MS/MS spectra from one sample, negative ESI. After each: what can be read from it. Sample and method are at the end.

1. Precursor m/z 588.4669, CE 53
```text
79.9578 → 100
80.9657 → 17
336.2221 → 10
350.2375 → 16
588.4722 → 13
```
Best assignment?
Ion C33H66NO5S-, likely [M-H]- of C33H67NO5S; structure open. It comes off at 1.0 min.
Structure candidates for C33H67NO5S [M-H]-, most likely first: 3-hydroxy-2-(pentadecanoylamino)octadecane-1-sulfonic acid, CCCCCCCCCCCCCCCC(O)C(CS(=O)(=O)O)NC(=O)CCCCCCCCCCCCCC, p=0.07; 2-(hexadecanoylamino)-3-hydroxyheptadecane-1-sulfonic acid, CCCCCCCCCCCCCCCC(=O)NC(CS(=O)(=O)O)C(O)CCCCCCCCCCCCCC, p=0.04; none of these, p=0.89
Peak formulas, by exact mass: m/z 588.4722 precursor; m/z 350.2375 C17H36NO4S-; m/z 336.2221 C16H34NO4S-; m/z 80.9657 HO3S-

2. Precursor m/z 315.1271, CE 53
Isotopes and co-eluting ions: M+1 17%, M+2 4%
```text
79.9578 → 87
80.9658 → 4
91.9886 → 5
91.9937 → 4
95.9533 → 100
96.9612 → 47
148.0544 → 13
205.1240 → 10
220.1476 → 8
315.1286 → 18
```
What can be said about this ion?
Ion C15H23O5S-, likely [M-H]- of C15H24O5S; structure open. It comes off at 0.8 min.
Peak formulas, by exact mass: m/z 315.1286 precursor; m/z 205.1240 C13H17O2-

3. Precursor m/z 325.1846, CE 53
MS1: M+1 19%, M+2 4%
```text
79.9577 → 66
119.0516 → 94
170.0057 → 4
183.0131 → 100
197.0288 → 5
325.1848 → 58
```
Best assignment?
Ion C18H29O3S-, likely [M-H]- of C18H30O3S; structure open. Likely class: Benzene and substituted derivatives. It comes off at 0.9 min.
Structure candidates for C18H30O3S [M-H]-, most likely first: 4-dodecan-3-ylbenzenesulfonic acid, CCCCCCCCCC(CC)c1ccc(S(=O)(=O)O)cc1, p=0.14; 2-dodecan-3-ylbenzenesulfonic acid, CCCCCCCCCC(CC)c1ccccc1S(=O)(=O)O, p=0.05; 4-dodecan-2-ylbenzenesulfonic acid, CCCCCCCCCCC(C)c1ccc(S(=O)(=O)O)cc1, p=0.05; none of these, p=0.76
Peak formulas, by exact mass: m/z 325.1848 precursor; m/z 197.0288 C9H9O3S-; m/z 183.0131 C8H7O3S-

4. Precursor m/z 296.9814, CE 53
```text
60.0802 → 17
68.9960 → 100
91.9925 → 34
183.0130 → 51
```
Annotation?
The ion is C5H4F6NaO6-. This ion alone may not settle the call. It comes off at 0.4 min.

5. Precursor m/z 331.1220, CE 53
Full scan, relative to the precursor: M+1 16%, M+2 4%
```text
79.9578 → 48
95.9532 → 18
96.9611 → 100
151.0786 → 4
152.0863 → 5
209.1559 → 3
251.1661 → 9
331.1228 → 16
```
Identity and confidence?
Ion C15H23O6S-, likely [M-H]- of C15H24O6S; structure open. It comes off at 0.7 min.
Peak formulas, by exact mass: m/z 331.1228 precursor; m/z 251.1661 C15H23O3-; m/z 96.9611 HO4S-

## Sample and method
Instrument: Thermo Q Exactive Orbitrap
Run type: pooled QC
Run details: treatment group: Quality Control; sample source: Quality Control; material: Duodenum; chromatography: HILIC; Merck SeQuant ZIC-HILIC (150 x 2.1 mm, 5 µm)
Title: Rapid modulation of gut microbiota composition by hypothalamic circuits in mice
